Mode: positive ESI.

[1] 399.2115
- Intense: 240.1223 [C12H18NO4+]
- Moderate: 154.0858 [C8H12NO2+]	180.1014 [C10H14NO2+]	198.1121 [C10H16NO3+]	335.1955 [C18H27N2O4+ (loss of CH2O2 + H2O)]	339.1899 [C17H27N2O5+ (loss of C2H4O2)]	357.2009 [C17H29N2O6+ (loss of C2H2O)]	381.2006 [C19H29N2O6+ (loss of H2O)]	399.2107 [C19H31N2O7+ precursor]
- Faint: 222.1119 [C12H16NO3+]
Call: C19H31N2O7+; most likely C19H30N2O7 as [M+H]+. No structure assigned. Confidence 0.89. It comes off at 226 s.

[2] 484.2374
- Intense: 111.0438 [C6H7O2+]	189.0753 [C8H13O5+]	231.0856 [C10H15O6+]
- Moderate: 83.0489 [C5H7O+]	115.0751 [C6H11O2+]	129.0543 [C6H9O3+]	153.0542 [C8H9O3+]	171.0647 [C8H11O4+]	249.0963 [C10H17O7+]	331.1378
Call: C20H38NO12+; most likely C20H34O12 as [M+NH4]+. No structure assigned. Confidence 1.00. It comes off at 230 s.

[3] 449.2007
- Intense: 111.0438 [C6H7O2+]
- Moderate: 83.0489 [C5H7O+]	115.0751 [C6H11O2+]	153.0542 [C8H9O3+]	189.0754 [C8H13O5+]	231.0856 [C10H15O6+]	249.0957 [C10H17O7+]
- Faint: 69.0334 [C4H5O+]	81.0333 [C5H5O+]	129.0542 [C6H9O3+]
Call: C20H33O11+; most likely C20H32O11 as [M+H]+. No structure assigned. Confidence 0.98. It comes off at 231 s.

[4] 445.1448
- Intense: 219.0621 [C10H12NaO4+]	248.0886	249.0724 [C11H14NaO5+]	445.1466 [C21H26NaO9+ precursor]
- Moderate: 123.0800 [C8H11O+]	272.0801	389.1009
- Faint: 95.0488 [C6H7O+]	217.0465 [C10H10NaO4+]	390.0692
Call: C21H26NaO9+; most likely C21H26O9 as [M+Na]+. No structure assigned. Confidence 0.93. It comes off at 237 s.

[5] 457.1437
- Intense: 457.1438 [C19H25N2O11+ precursor]
- Moderate: 278.0494 [C9H12NO9+]
- Faint: 180.1013 [C10H14NO2+]	332.1114 [C17H18NO6+]	358.1277	362.0701 [C13H16NO11+ (loss of C6H9N)]	376.1375	415.1331 [C17H23N2O10+ (loss of C2H2O)]	439.1335 [C19H23N2O10+ (loss of H2O)]	442.0834
Call: Formula only (level 4): C19H24N2O11, [M+H]+. It comes off at 240 s.

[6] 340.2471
- Intense: 322.2366 [C19H32NO3+ (loss of H2O)]
- Moderate: 340.2473 [C19H34NO4+ precursor]
- Faint: 194.1172 [C11H16NO2+]	290.2106	308.2220 [C18H30NO3+ (loss of CH4O)]	323.2399
Call: C19H34NO4+; most likely C19H33NO4 as [M+H]+. No structure assigned. Confidence 0.88. It comes off at 240 s.

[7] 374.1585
- Intense: 81.0333 [C5H5O+]	160.0753 [C10H10NO+]	178.0858 [C10H12NO2+]
- Moderate: 99.0438 [C5H7O2+]	141.0543 [C7H9O3+]	171.0647 [C8H11O4+]	179.0700 [C10H11O3+]	197.0804 [C10H13O4+]	356.1478 [C20H22NO5+ (loss of H2O)]
- Faint: 95.0488 [C6H7O+]
Call: C20H24NO6+; most likely C20H23NO6 as [M+H]+. No structure assigned. Confidence 0.82. It comes off at 241 s.

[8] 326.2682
- Intense: 308.2574 [C19H34NO2+ (loss of H2O)]
- Moderate: 326.2677 [C19H36NO3+ precursor]
- Faint: 276.2313	309.2607
Call: C19H36NO3+; most likely C19H35NO3 as [M+H]+. No structure assigned. Confidence 0.77. It comes off at 242 s.

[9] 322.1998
- Intense: 206.1170 [C12H16NO2+]	322.2005 [C18H28NO4+ precursor]
- Moderate: 86.0598 [C4H8NO+]	178.1220 [C11H16NO+]	179.1061 [C11H15O2+]	190.0857 [C11H12NO2+]	219.1373 [C14H19O2+]	272.0798	286.1793 [C18H24NO2+ (loss of 2 H2O)]	304.1897 [C18H26NO3+ (loss of H2O)]
Call: Composition C18H28NO4+; not identified further. Confidence 0.99. It comes off at 244 s.

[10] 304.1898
- Intense: 113.0594 [C6H9O2+]
- Moderate: 206.1171 [C12H16NO2+ (loss of C6H10O)]	286.0783
- Faint: 86.0598 [C4H8NO+]	175.1476 [C13H19+]	179.1061 [C11H15O2+]	258.1845 [C17H24NO+ (loss of CH2O2)]	285.0747	286.1790 [C18H24NO2+ (loss of H2O)]	304.1900 [C18H26NO3+ precursor]
Call: Composition C18H26NO3+; not identified further. Confidence 0.99. It comes off at 245 s.

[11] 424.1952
- Intense: 153.0542 [C8H9O3+]	198.1120 [C10H16NO3+]
- Moderate: 86.0961 [C5H12N+]	177.0541 [C10H9O3+]	236.1275 [C13H18NO3+]	314.1377 [C18H20NO4+]	332.1483 [C18H22NO5+ (loss of C3H8O3)]	392.1690 [C20H26NO7+ (loss of CH4O)]
- Faint: 125.0593 [C7H9O2+]	151.0386 [C8H7O3+]
Call: Composition C21H30NO8+; not identified further. Confidence 0.99. It comes off at 248 s.

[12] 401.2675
- Intense: 81.0697 [C6H9+]	93.0696 [C7H9+]	95.0853 [C7H11+]	107.0853 [C8H11+]	109.1009 [C8H13+]	121.1008	133.1008 [C10H13+]	135.1165 [C10H15+]	383.2569	401.2672 [C25H37O4+ precursor]
Call: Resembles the [M+H]+ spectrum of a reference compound (COC(=O)C1(C)CCC2(C)CCC3(C)C(=C2C1)CC(=O)C1C2(C)CCC(O)C(C)(C)C2CCC13C, m/z 485.3625); the precursor differs by -C6H12. (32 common, 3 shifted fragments) Ion C25H37O4+, neutral C25H36O4. The scaffold is a hypothesis. It comes off at 249 s.

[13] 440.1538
- Intense: 86.0962 [C5H12N+]
- Moderate: 132.1015 [C6H14NO2+]	394.1481 [C19H24NO8+ (loss of CH2O2)]
- Faint: 207.0281	263.0544	376.1377 [C19H22NO7+ (loss of CH2O2 + H2O)]	404.1325	440.1541 [C20H26NO10+ precursor]
Call: Composition C20H26NO10+; not identified further. Class: Carboxylic acids and derivatives. Confidence 0.95. It comes off at 253 s.

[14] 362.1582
- Intense: 298.1429 [C18H20NO3+ (loss of CH2O2 + H2O)]	316.1533 [C18H22NO4+ (loss of CH2O2)]	320.1481 [C17H22NO5+ (loss of C2H2O)]	344.1482 [C19H22NO5+ (loss of H2O)]	362.1578 [C19H24NO6+ precursor]
- Moderate: 131.0488 [C9H7O+]	244.0961 [C14H14NO3+]	256.1325 [C16H18NO2+]	274.1425 [C16H20NO3+ (loss of C3H4O3)]	302.1369 [C17H20NO4+ (loss of C2H4O2)]
Call: C19H24NO6+; most likely C19H23NO6 as [M+H]+. No structure assigned. Confidence 0.96. It comes off at 253 s.

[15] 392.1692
- Intense: 121.0281 [C7H5O2+]	149.0229 [C8H5O3+]	198.1120 [C10H16NO3+]	392.1689 [C20H26NO7+ precursor]
- Moderate: 177.0541 [C10H9O3+]
- Faint: 57.0337 [C3H5O+]	71.0854 [C5H11+]	153.0905 [C9H13O2+]	154.0494 [C7H8NO3+]	240.1225 [C12H18NO4+]
Call: C20H26NO7+; most likely C20H25NO7 as [M+H]+. No structure assigned. Confidence 0.93. It comes off at 254 s.

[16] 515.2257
- Intense: 139.0386 [C7H7O3+]	203.1061 [C13H15O2+]	251.1270 [C14H19O4+]
- Moderate: 144.0930 [C11H12+•]	265.1064 [C14H17O5+]
- Faint: 83.0489 [C5H7O+]	233.1165 [C14H17O3+]	247.0956 [C14H15O4+]	387.2130	412.1191
Call: Composition C28H35O9+; not identified further. Confidence 0.93. It comes off at 258 s.

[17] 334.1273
- Intense: 150.0545 [C8H8NO2+]	202.0857 [C12H12NO2+]	220.0961 [C12H14NO3+]
- Moderate: 97.0282 [C5H5O2+]	101.0595 [C5H9O2+]	132.0440 [C8H6NO+]	174.0908 [C11H12NO+]	184.0752 [C12H10NO+]	288.0518	293.0574
Call: Best formula C17H19NO6 as [M+H]+; not identified further. It comes off at 260 s.

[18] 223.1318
- Intense: 149.0956 [C10H13O+ (loss of C3H6O2)]
- Moderate: 121.1008	181.0853 [C10H13O3+ (loss of C3H6)]
- Faint: 107.0852 [C8H11+]	111.0437 [C6H7O2+]	123.0800 [C8H11O+]	159.1163 [C12H15+ (loss of CH2O2 + H2O)]	177.1268 [C12H17O+ (loss of CH2O2)]	205.1215 [C13H17O2+ (loss of H2O)]	223.1306 [C13H19O3+ precursor]
Call: Composition C13H19O3+; not identified further. Confidence 1.00. It comes off at 262 s.

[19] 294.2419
- Intense: 70.0650	294.2417 [C18H32NO2+ precursor]
- Moderate: 81.0697 [C6H9+]	179.1789 [C13H23+]	248.2365 [C17H30N+ (loss of CH2O2)]
- Faint: 67.0542 [C5H7+]	95.0853 [C7H11+]	109.1009 [C8H13+]	258.0836	277.2150 [C18H29O2+ (loss of NH3)]
Call: Composition C18H32NO2+; not identified further. Confidence 1.00. It comes off at 281 s.

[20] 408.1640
- Intense: 99.0438 [C5H7O2+]	119.0489 [C8H7O+]
- Moderate: 79.0541 [C6H7+]	93.0697 [C7H9+]	95.0489 [C6H7O+]	95.0853 [C7H11+]	105.0697 [C8H9+]	121.0282 [C7H5O2+]	123.0801 [C8H11O+]	133.0645 [C9H9O+]
Call: C20H26NO8+; most likely C20H22O8 as [M+NH4]+. No structure assigned. Confidence 0.95. It comes off at 282 s.

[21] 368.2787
- Intense: 350.2677 [C21H36NO3+ (loss of H2O)]
- Moderate: 368.2788 [C21H38NO4+ precursor]
- Faint: 81.0697	93.0696	95.0852	107.0852	318.2420	323.0902	351.2710
Call: Composition C21H38NO4+; not identified further. Confidence 0.98. It comes off at 292 s.

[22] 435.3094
- Intense: 81.0697 [C6H9+]	95.0853 [C7H11+]	103.0387 [C4H7O3+]	107.0853 [C8H11+]	109.1009 [C8H13+]	121.1008	127.0386 [C6H7O3+]	149.1321 [C11H17+]	163.1476 [C12H19+]	273.2570 [C20H33+]
Call: Composition C26H43O5+; not identified further. Class: Prenol lipids. Confidence 0.95. It comes off at 299 s.

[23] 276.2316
- Intense: 276.2313 [C18H30NO+ precursor]
- Moderate: 70.0650 [C4H8N+]	248.2365 [C17H30N+ (loss of CO)]
- Faint: 67.0542 [C5H7+]	68.0494 [C4H6N+]	81.0697 [C6H9+]	95.0853 [C7H11+]	112.0754 [C6H10NO+]	249.2401	258.2207 [C18H28N+ (loss of H2O)]
Call: Composition C18H30NO+; not identified further. Confidence 0.96. It comes off at 312 s.

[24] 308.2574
- Intense: 290.2469 [C19H32NO+ (loss of H2O)]	308.2575 [C19H34NO2+ precursor]
- Faint: 67.0534 [C5H7+]	81.0688 [C6H9+]	95.0852 [C7H11+]	140.1066 [C8H14NO+]	258.2209	291.2499
Call: C19H34NO2+; most likely C19H33NO2 as [M+H]+. No structure assigned. Confidence 0.86. It comes off at 319 s.
Ranked candidates for C19H33NO2 [M+H]+: Pumiliotoxin A, CCC(O)C(C)=CCC(C)C=C1CN2CCCC2C(C)(O)C1 0.13 | CCC=C(C)C(O)CC(C)C=C1CN2CCCC2C(C)(O)C1 0.04 | other 0.83

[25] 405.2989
- Intense: 81.0697 [C6H9+]	95.0853 [C7H11+]	107.0852 [C8H11+]	109.1009 [C8H13+]	119.0852 [C9H11+]	121.1009	135.1163 [C10H15+]	149.1321 [C11H17+]	369.2782 [C25H37O2+ (loss of 2 H2O)]	387.2927
Call: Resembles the [M+H-H2O]+ spectrum of cholic acid (CC(CCC(=O)O)C1CCC2C3C(O)CC4CC(O)CCC4(C)C3CC(O)C12C, m/z 391.2843); the precursor differs by +CH2. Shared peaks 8, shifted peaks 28. Ion formula C25H41O4+. Likely change: one more CH2 (methylated form or homolog). The link is tentative. It comes off at 321 s.

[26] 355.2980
- Intense: 355.2986 [C25H39O+ precursor]
- Moderate: 81.0697 [C6H9+]	95.0853 [C7H11+]	107.0852 [C8H11+]	109.1009 [C8H13+]	121.1008	123.1165 [C9H15+]	135.1164 [C10H15+]	149.1321 [C11H17+]	337.2879 [C25H37+ (loss of H2O)]
Call: Composition C25H39O+; not identified further. Confidence 1.00. It comes off at 338 s.

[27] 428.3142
- Intense: 428.3147 [C27H42NO3+ precursor]
- Moderate: 351.2670 [C25H35O+ (loss of C2H7NO2)]	369.2774 [C25H37O2+ (loss of C2H5NO)]
- Faint: 81.0697 [C6H9+]	95.0853 [C7H11+]	107.0852 [C8H11+]	119.0852 [C9H11+]	121.1008	301.2152 [C20H29O2+]	370.2809
Call: Composition C27H42NO3+; not identified further. Confidence 0.93. It comes off at 342 s.

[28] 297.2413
- Intense: 67.0542 [C5H7+]	71.0854 [C5H11+]	81.0697 [C6H9+]	95.0853 [C7H11+]	99.0802 [C6H11O+]	113.0957 [C7H13O+]	156.1014	184.0963	279.2310 [C18H31O2+ (loss of H2O)]
- Moderate: 85.1009 [C6H13+]
Call: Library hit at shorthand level: FA 18:1;O2 | C18H34O4 | [M+H-H2O]+. Compound class: fatty acid. It comes off at 345 s.

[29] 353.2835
- Intense: 353.2830 [C25H37O+ precursor]
- Moderate: 67.0542 [C5H7+]	81.0697 [C6H9+]	93.0697 [C7H9+]	95.0853 [C7H11+]	107.0852 [C8H11+]	109.1009 [C8H13+]	121.1009	135.1165 [C10H15+]	261.2206 [C18H29O+ (loss of C7H8)]
Call: Best ion formula, uncertain: C25H37O+. This ion alone may not settle the call. Confidence 0.85. It comes off at 355 s.

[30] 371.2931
- Intense: 353.2828 [C25H37O+ (loss of H2O)]	371.2933 [C25H39O2+ precursor]
- Moderate: 81.0697 [C6H9+]	95.0853 [C7H11+]	107.0853 [C8H11+]	109.1009 [C8H13+]	119.0852 [C9H11+]	121.1009	123.1165 [C9H15+]	135.1165 [C10H15+]
Call: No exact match. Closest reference: terpestacin, CC1=CCC2(C)C(=O)C(O)=C(C(C)CO)C2CC=C(C)C(O)CCC(C)=CCC1 ([M+H-H2O]+ 385.2737), shifted by -13.9793 (+H2 -O). 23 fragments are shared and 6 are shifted. Ion formula C25H39O2+. Most simply a carbonyl reduced to CH2, position undetermined. The link is tentative. It comes off at 379 s.

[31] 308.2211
- Intense: 86.0598 [C4H8NO+]	290.2106 [C18H28NO2+ (loss of H2O)]	308.2210 [C18H30NO3+ precursor]
- Moderate: 81.0697 [C6H9+]	95.0853 [C7H11+]	107.0853 [C8H11+]	112.0754	121.1009	163.1476 [C12H19+]	205.1582 [C14H21O+]
Call: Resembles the [M+H]+ spectrum of FA 14:2;O amide of homoserine lactone (m/z 324.2169); the precursor differs by -O. 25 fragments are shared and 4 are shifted. Formula C18H29NO3, [M+H]+. The scaffold is a hypothesis. It comes off at 380 s.

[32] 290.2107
- Intense: 290.2106 [C18H28NO2+ precursor]
- Moderate: 81.0697 [C6H9+]	86.0598 [C4H8NO+]	95.0853 [C7H11+]	112.0753 [C6H10NO+]
- Faint: 67.0542 [C5H7+]	93.0697 [C7H9+]	107.0852 [C8H11+]	121.1009	177.1633 [C13H21+]
Call: Composition C18H28NO2+; not identified further. Confidence 1.00. Co-elutes with scan 31, which gives this ion as a fragment: possibly formed in the source. It comes off at 381 s.

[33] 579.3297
- Intense: 121.0281 [C7H5O2+]
- Moderate: 99.0438 [C5H7O2+]	213.1268 [C15H17O+]	349.2514 [C25H33O+]	367.2619 [C25H35O2+]	385.2724 [C25H37O3+]
- Faint: 95.0853 [C7H11+]	107.0852 [C8H11+]	177.0542 [C10H9O3+]	185.1319 [C14H17+]
Call: Best ion formula, uncertain: C35H47O7+. Confidence 0.81. It comes off at 389 s.

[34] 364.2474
- Intense: 318.2054 [C19H28NO3+ (loss of C2H6O)]	336.2159 [C19H30NO4+ (loss of C2H4)]
- Moderate: 206.1170 [C12H16NO2+]	272.2003 [C18H26NO+ (loss of C3H8O3)]	300.1949 [C19H26NO2+ (loss of C2H8O2)]
- Faint: 81.0696 [C6H9+]	95.0853 [C7H11+]	192.1013 [C11H14NO2+]	304.2628	337.2190
Call: Composition C21H34NO4+; not identified further. Confidence 0.99. It comes off at 392 s.

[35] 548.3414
- Intense: 81.0697 [C6H9+]	95.0853 [C7H11+]	245.2257 [C18H29+]	263.2362 [C18H31O+]	337.2724 [C21H37O3+]
- Moderate: 67.0542 [C5H7+]	83.0853 [C6H11+]	109.1009 [C8H13+]	121.1008	123.1164 [C9H15+]
Call: C27H50NO10+; most likely C27H46O10 as [M+NH4]+. No structure assigned. Class: Fatty Acyls. Confidence 0.92. It comes off at 394 s.

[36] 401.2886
- Intense: 57.0700 [C4H9+]	71.0854 [C5H11+]	95.0853 [C7H11+]	97.0282 [C5H5O2+]	239.2363 [C16H31O+]
- Moderate: 81.0697 [C6H9+]	85.1009 [C6H13+]	99.0438 [C5H7O2+]	109.1009 [C8H13+]	127.0386 [C6H7O3+]
Call: Composition C22H41O6+; not identified further. Confidence 1.00. It comes off at 398 s.

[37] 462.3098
- Intense: 338.1851 [C20H24N3O2+]	406.2475 [C25H32N3O2+ (loss of C4H8)]
- Moderate: 69.0698	149.0957	198.1272 [C14H16N+]	210.1270 [C15H16N+]	266.1895 [C19H24N+]	270.1229 [C15H16N3O2+]	275.2356	334.2516 [C24H32N+]
Call: Tentative: echinulin (C29H39N3O2, [M+H]+), C=CC(C)(C)c1[nH]c2c(CC=C(C)C)cc(CC=C(C)C)cc2c1CC1NC(=O)C(C)NC1=O, or a close isomer. Class: Organic acids and derivatives / Carboxylic acids and derivatives. It comes off at 414 s.

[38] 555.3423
- Intense: 555.3417 [C27H52N2NaO6S+ precursor]
- Faint: 213.0663	269.0561	301.1182	343.1285 [C13H24N2NaO5S+]	344.1318	425.2791 [C21H42N2NaO3S+]	453.2738 [C22H42N2NaO4S+]	481.2687 [C23H42N2NaO5S+ (loss of C4H10O)]	537.3319 [C27H50N2NaO5S+ (loss of H2O)]
Call: C27H52N2NaO6S+; most likely C27H52N2O6S as [M+Na]+. No structure assigned. Class: Fatty Acyls. Confidence 0.98. It comes off at 426 s.
Ranked candidates for C27H52N2O6S [M+Na]+: CCCCCCCCCCCCCC(O)CC(=O)SCCNC(=O)CCNC(=O)C(O)C(C)(C)CO (in silico) 0.09 | CC(C)CCCCCCCCCCC(O)CC(=O)SCCNC(=O)CCNC(=O)C(O)C(C)(C)CO (in silico) 0.03 | other 0.88

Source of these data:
Organism or sample type: Alternaria
Acquired on: Q Exactive
Study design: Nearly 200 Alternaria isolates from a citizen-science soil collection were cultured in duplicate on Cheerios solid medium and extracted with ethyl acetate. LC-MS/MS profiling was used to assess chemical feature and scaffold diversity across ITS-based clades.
Extract: ethyl acetate
Material: fungal culture extract
Time: 3 weeks
Method: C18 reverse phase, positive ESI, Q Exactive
Project: Chemical and Genetic Fungal Diversity
